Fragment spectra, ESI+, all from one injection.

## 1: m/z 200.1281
55.9346 76, 57.0701 297 <C4H9+>, 70.0651 726 <C4H8N+>, 72.9371 23, 74.0963 51 <C4H12N+>, 81.0694 11, 83.0490 10, 84.0805 17, 85.0646 168 <C5H9O+>, 100.0755 14, 114.9717 11, 116.0705 999 <C5H10NO2+ loss of C5H8O>, 125.9607 12, 128.9507 66, 135.9453 24, 140.1070 13, 146.9613 99, 153.9557 51, 154.1221 54 <C9H16NO+ loss of CH2O2>, 154.1591 17, 158.9610 23, 176.9721 32, 182.1170 17, 200.1281 103 <precursor>
Result: Ion C10H18NO3+, likely [M+H]+ of C10H17NO3; structure open. Likely class: Carboxylic acids and derivatives. Estimated probability 0.98. Observed at 269 s.
Chance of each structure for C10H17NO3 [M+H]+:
  1-(3-methylbutanoyl)pyrrolidine-2-carboxylic acid, CC(C)CC(=O)N1CCCC1C(=O)O (23%)
  1-(2-methylbutanoyl)pyrrolidine-2-carboxylic acid, CCC(C)C(=O)N1CCCC1C(=O)O (5%)
  1-pentanoylpyrrolidine-2-carboxylic acid, CCCCC(=O)N1CCCC1C(=O)O (in silico) (3%)
  not listed (69%)

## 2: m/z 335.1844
55.0545 104 <C4H7+>, 67.0542 515 <C5H7+>, 70.0650 84, 79.0541 209 <C6H7+>, 81.0698 577 <C6H9+>, 91.0628 91, 93.0699 393 <C7H9+>, 95.0490 138 <C6H7O+>, 95.0855 328 <C7H11+>, 105.0698 545 <C8H9+>, 107.0490 111 <C7H7O+>, 107.0854 173 <C8H11+>, 109.0647 132 <C7H9O+>, 109.1011 812 <C8H13+>, 117.0699 122 <C9H9+>, 119.0855 361 <C9H11+>, 121.1014 95 <C9H13+>, 123.1164 105 <C9H15+>, 125.0960 84 <C8H13O+>, 128.0707 80, 131.0855 145 <C10H11+>, 133.0644 124 <C9H9O+>, 133.1003 262 <C10H13+>, 135.0801 89 <C9H11O+>, 137.0961 296 <C9H13O+>, 145.1013 160 <C11H13+>, 147.1168 117 <C11H15+>, 153.0910 250 <C9H13O2+>, 157.1013 81 <C12H13+>, 205.1000 145 <C16H13+>, 211.1478 78 <C16H19+>, 253.1583 152 <C18H21O+ loss of CH6O4>, 271.1686 877 <C18H23O2+ loss of CH2O2 + H2O>, 289.1804 274 <C18H25O3+ loss of CH2O2>, 307.1903 428 <C18H27O4+ loss of CO>, 335.1850 999 <precursor>
Result: The ion is C19H27O5+. Estimated probability 0.99. Observed at 273 s.

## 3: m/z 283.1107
55.0181 72 <C3H3O+>, 55.0543 52 <C4H7+>, 61.0107 55 <C2H5S+>, 67.0542 89 <C5H7+>, 69.0698 77 <C5H9+>, 70.0650 97 <C4H8N+>, 72.0444 163 <C3H6NO+>, 78.0370 131 <C2H8NS+>, 79.0539 60 <C6H7+>, 81.0696 105 <C6H9+>, 82.0649 55 <C5H8N+>, 84.0807 115 <C5H10N+>, 91.0542 40 <C7H7+>, 93.0698 71 <C7H9+>, 95.0491 50 <C6H7O+>, 95.0854 72 <C7H11+>, 102.0370 165 <C4H8NS+>, 105.0696 40 <C8H9+>, 107.0490 999 <C7H7O+>, 107.0854 51 <C8H11+>, 114.0367 45 <C5H8NS+>, 120.0476 67 <C4H10NOS+>, 121.1010 67 <C9H13+>, 131.0631 77 <C5H11N2S+>, 132.0477 123 <C5H10NOS+>, 136.0755 338 <C8H10NO+>, 145.1019 44 <C11H13+>, 149.0742 404 <C5H13N2OS+>, 152.0704 53 <C8H10NO2+>, 164.0709 81 <C9H10NO2+>, 167.0160 42 <C8H7O2S+>, 206.0813 554 <C11H12NO3+ loss of C2H7NS>, 245.2153 36, 247.1318 49, 265.1487 38, 283.1095 457 <precursor>
Result: Ion C13H19N2O3S+, likely [M+H]+ of C13H18N2O3S; structure open. Estimated probability 0.96. Observed at 270 s.
Chance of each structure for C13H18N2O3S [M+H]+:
  O=C(CCN=C(O)Cc1ccc(O)cc1)NCCS (in silico) (12%)
  not listed (88%)

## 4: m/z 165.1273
53.0141 43, 55.0184 52 <C3H3O+>, 55.0545 87 <C4H7+>, 57.0338 107 <C3H5O+>, 67.0542 252 <C5H7+ loss of C6H10O>, 69.0334 182 <C4H5O+ loss of C7H12>, 69.0699 99 <C5H9+ loss of C6H8O>, 79.0540 259 <C6H7+ loss of C5H10O>, 81.0698 494 <C6H9+ loss of C5H8O>, 83.0491 154 <C5H7O+ loss of C6H10>, 85.0284 90, 91.0622 138, 91.0670 52, 93.0698 364 <C7H9+ loss of C4H8O>, 95.0489 104 <C6H7O+ loss of C5H10>, 95.0854 210 <C7H11+ loss of C4H6O>, 97.0647 240 <C6H9O+ loss of C5H8>, 105.0696 480 <C8H9+ loss of C3H8O>, 107.0853 274 <C8H11+ loss of C3H6O>, 109.0645 216 <C7H9O+ loss of C4H8>, 109.1012 101 <C8H13+ loss of C3H4O>, 119.0495 61, 119.0854 497 <C9H11+ loss of C2H6O>, 120.0808 73, 121.1011 326 <C9H13+ loss of C2H4O>, 123.0553 101, 123.0809 143 <C8H11O+ loss of C3H6>, 123.1172 77 <C9H15+ loss of C2H2O>, 137.0960 138 <C9H13O+ loss of C2H4>, 143.0395 55, 147.0799 69, 147.1167 678 <C11H15+ loss of H2O>, 165.1273 999 <precursor>
Result: The ion is best explained as C11H17O+. Observed at 273 s.

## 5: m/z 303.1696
67.0543 21, 69.0695 15, 79.0541 29, 81.0571 26, 81.0695 28, 84.0806 80 <C5H10N+>, 86.0961 18, 91.0542 14, 93.0698 18, 95.0490 18, 96.0807 98 <C6H10N+>, 105.0693 14, 107.0855 11, 110.0963 30, 119.0856 13, 120.0808 109 <C8H10N+>, 121.0885 68, 121.1016 11, 124.0756 334 <C7H10NO+>, 134.0975 13, 136.1118 25, 138.0910 97 <C8H12NO+>, 158.0597 14, 162.0909 15, 180.1017 999 <C10H14NO2+>, 229.1329 14, 243.1112 17, 246.1104 11, 257.1273 47 <C15H17N2O2+ loss of C2H6O>, 257.1663 15, 285.1229 79, 290.2426 10, 303.1695 114 <precursor>
Result: Ion formula probably C17H23N2O3+. Estimated probability 0.75. Observed at 267 s.

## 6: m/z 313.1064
55.0179 16, 79.0540 18, 81.0698 16, 95.0854 17, 107.0489 119 <C7H7O+>, 119.0491 24, 120.0806 16, 124.0754 60, 125.0787 18, 126.0550 16, 131.0489 17, 137.0595 26, 138.0914 24, 145.0651 34, 173.0596 64 <C11H9O2+>, 178.0774 23, 179.0855 64 <C14H11+>, 183.0800 18, 193.1014 24, 197.0959 27, 202.0766 15, 203.0856 16, 207.0801 104 <C15H11O+>, 210.0671 65, 221.0957 225 <C16H13O+ loss of C2H4O4>, 223.0744 15, 225.0906 192 <C15H13O2+ loss of C3H4O3>, 239.1061 18, 249.0905 349 <C17H13O2+ loss of CH2O2 + H2O>, 249.1166 18, 253.0858 45 <C16H13O3+ loss of C2H4O2>, 267.0661 31, 267.1010 472 <C17H15O3+ loss of CH2O2>, 277.0852 88 <C18H13O3+ loss of 2 H2O>, 295.0960 999 <C18H15O4+ loss of H2O>, 313.1097 59 <precursor>
Result: The ion is C18H17O5+. Estimated probability 1.00. Observed at 267 s.

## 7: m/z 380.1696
55.0544 90 <C4H7+>, 67.0542 160 <C5H7+>, 69.0334 137 <C4H5O+>, 69.0698 132 <C5H9+>, 81.0697 288 <C6H9+>, 85.0646 197 <C5H9O+>, 86.0963 110 <C5H12N+>, 93.0697 201 <C7H9+>, 95.0491 94 <C6H7O+>, 95.0856 224 <C7H11+>, 99.0804 100 <C6H11O+>, 105.0701 90 <C8H9+>, 107.0854 175 <C8H11+>, 109.1011 127 <C8H13+>, 111.0803 161 <C7H11O+>, 120.0805 111 <C8H10N+>, 121.1010 107 <C9H13+>, 174.0909 131 <C11H12NO+>, 184.0756 287 <C12H10NO+>, 184.1118 222 <C13H14N+>, 185.0831 103 <C12H11NO+•>, 185.1196 200 <C13H15N+•>, 187.0630 91, 187.1442 149, 188.1065 97 <C12H14NO+>, 202.0850 113 <C12H12NO2+>, 202.1222 201 <C13H16NO+>, 212.1064 201 <C14H14NO+>, 213.1143 548 <C14H15NO+•>, 214.1225 111 <C14H16NO+>, 216.1014 196 <C13H14NO2+>, 230.1174 463 <C14H16NO2+>, 248.1270 119 <C14H18NO3+>, 258.1120 999 <C15H16NO3+>, 334.1625 299, 380.1685 882 <precursor>
Result: Ion formula probably C19H26NO7+. Estimated probability 0.87. Observed at 266 s.

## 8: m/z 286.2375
55.0544 44 <C4H7+>, 56.0497 7, 57.9915 6, 58.0652 28 <C3H8N+>, 67.0542 51 <C5H7+>, 69.0698 37 <C5H9+>, 70.0651 160 <C4H8N+>, 71.0489 8, 79.0542 17, 81.0698 55 <C6H9+>, 83.0854 19 <C6H11+>, 86.0964 14, 89.1113 8, 91.0542 16, 91.0608 13, 93.0696 21 <C7H9+>, 95.0854 79 <C7H11+>, 95.9383 7, 95.9444 9, 107.0850 15, 109.1012 29 <C8H13+>, 114.0658 8, 130.0647 11, 168.1379 14, 222.2204 10, 230.8351 8, 250.2161 98 <C16H28NO+ loss of 2 H2O>, 268.2267 470 <C16H30NO2+ loss of H2O>, 286.2372 999 <precursor>
Result: Ion C16H32NO3+, likely [M+H]+ of C16H31NO3; structure open. Likely class: Fatty Acyls. Estimated probability 0.96. Observed at 269 s.
Chance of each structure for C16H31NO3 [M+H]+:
  CC1NC(CCCCCCCCCC(=O)O)CCC1O (in silico) (19%)
  not listed (81%)

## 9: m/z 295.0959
55.0180 18, 79.0540 13, 81.0697 12, 84.0807 14, 91.0616 13, 91.0665 16, 93.0698 15, 107.0490 100 <C7H7O+>, 107.0853 15, 117.0699 16, 119.0486 15, 137.0455 15, 145.0644 31 <C10H9O+>, 161.0589 14, 173.0593 66 <C11H9O2+>, 178.0773 27, 179.0855 61 <C14H11+>, 182.0721 12, 183.0804 15, 193.1015 19, 197.0958 35 <C14H13O+ loss of C4H2O3>, 203.0856 26 <C16H11+ loss of C2H4O4>, 207.0803 93 <C15H11O+ loss of C3H4O3>, 210.0665 46, 211.0760 13, 221.0958 234 <C16H13O+ loss of C2H2O3>, 224.0840 12, 225.0907 188 <C15H13O2+ loss of C3H2O2>, 231.0799 19 <C17H11O+ loss of CH2O2 + H2O>, 234.0669 16, 239.1062 23 <C16H15O2+ loss of C2O2>, 249.0906 324 <C17H13O2+ loss of CH2O2>, 253.0859 22 <C16H13O3+ loss of C2H2O>, 267.1012 477 <C17H15O3+ loss of CO>, 277.0850 102 <C18H13O3+ loss of H2O>, 295.0961 999 <precursor>
Result: The ion is C18H15O4+. Estimated probability 1.00. Observed at 266 s.

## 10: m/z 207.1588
53.0025 19, 55.0179 15, 57.0336 41 <C3H5O+>, 59.0492 147 <C3H7O+>, 73.0647 999 <C4H9O+>, 75.9946 15, 81.0696 25, 91.0622 33, 91.0671 18, 93.0699 41 <C7H9+>, 105.0696 38, 119.0857 26, 125.0973 18, 129.0694 20, 131.1066 24, 133.1012 22, 146.0596 92, 147.0633 486, 147.1165 25, 161.0957 19, 169.7952 17, 175.0584 47, 189.1269 19
Result: Ion C10H23O4+, likely [M+H]+ of C10H22O4; structure open. Likely class: Organooxygen compounds. Estimated probability 0.96. Observed at 275 s.
Chance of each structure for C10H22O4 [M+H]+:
  COCC(C)OCC(C)OCC(C)O (41%)
  2-[2-(2-methoxypropoxy)propoxy]propan-1-ol, COC(C)COC(C)COC(C)CO (8%)
  3-[3-(3-methoxypropoxy)propoxy]propan-1-ol, COCCCOCCCOCCCO (5%)
  not listed (46%)

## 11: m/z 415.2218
55.0544 34, 70.0650 92 <C4H8N+>, 72.0807 999 <C4H10N+>, 81.0697 30, 84.0805 51 <C5H10N+>, 86.0962 236 <C5H12N+>, 89.1070 32, 91.0539 36, 93.0697 37, 107.0489 635 <C7H7O+>, 108.0525 33, 109.0652 27, 114.0661 61, 114.0910 29, 119.0856 49 <C9H11+>, 121.0648 34, 136.0751 30, 137.0596 759 <C8H9O2+>, 137.8370 24, 141.8865 24, 143.1172 31, 149.0592 80 <C9H9O2+>, 179.0699 119 <C10H11O3+>, 206.0797 46, 219.1494 29, 220.1326 546 <C13H18NO2+>, 237.1596 346 <C13H21N2O2+>, 245.1842 38, 249.1583 24, 250.1433 458 <C14H20NO3+>, 267.1700 390 <C14H23N2O3+>, 284.1152 33, 285.1073 58, 379.2237 29, 382.9541 32, 415.2211 550 <precursor>
Result: Ion C23H31N2O5+, likely [M+H]+ of C23H30N2O5; structure open. Likely class: Phenols. Estimated probability 0.97. Observed at 269 s.
Chance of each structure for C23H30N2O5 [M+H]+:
  COc1cc(CCC(=O)NCCCCNC(=O)CCc2ccc(O)cc2)ccc1O (in silico) (21%)
  not listed (79%)

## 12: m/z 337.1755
55.0544 36, 67.0542 79 <C5H7+>, 69.0699 50 <C5H9+>, 71.0490 45 <C4H7O+>, 79.0539 33, 81.0697 130 <C6H9+>, 84.0806 58 <C5H10N+>, 85.0648 46 <C5H9O+>, 93.0699 83 <C7H9+>, 95.0491 79 <C6H7O+>, 95.0852 52 <C7H11+>, 96.0806 58 <C6H10N+>, 105.0696 73 <C8H9+>, 107.0852 71 <C8H11+>, 109.0649 73 <C7H9O+>, 109.1014 62 <C8H13+>, 111.0806 57 <C7H11O+>, 114.0550 41 <C5H8NO2+>, 119.0855 54 <C9H11+>, 123.1168 42 <C9H15+>, 124.0755 198 <C7H10NO+>, 125.0961 33, 133.1017 40 <C10H13+>, 135.1166 49 <C10H15+>, 136.0756 541 <C8H10NO+>, 137.0963 39, 142.0500 53 <C6H8NO3+>, 149.0961 39, 164.0703 999 <C9H10NO2+>, 182.0810 852 <C9H12NO3+>, 194.0273 52, 214.1082 41, 255.0803 79, 263.1161 36, 319.2279 88, 337.1750 47 <precursor>
Result: The ion is C17H25N2O5+. This ion alone may not settle the call. Estimated probability 0.91. Observed at 269 s.

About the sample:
Organism or sample type: Mus musculus
Mass spectrometer: Q Exactive
Preparation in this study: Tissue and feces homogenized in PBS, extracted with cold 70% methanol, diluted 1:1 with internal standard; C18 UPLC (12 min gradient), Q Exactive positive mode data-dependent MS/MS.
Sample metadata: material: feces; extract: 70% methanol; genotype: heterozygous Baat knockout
Data set: BAAT knockout mouse metabolome
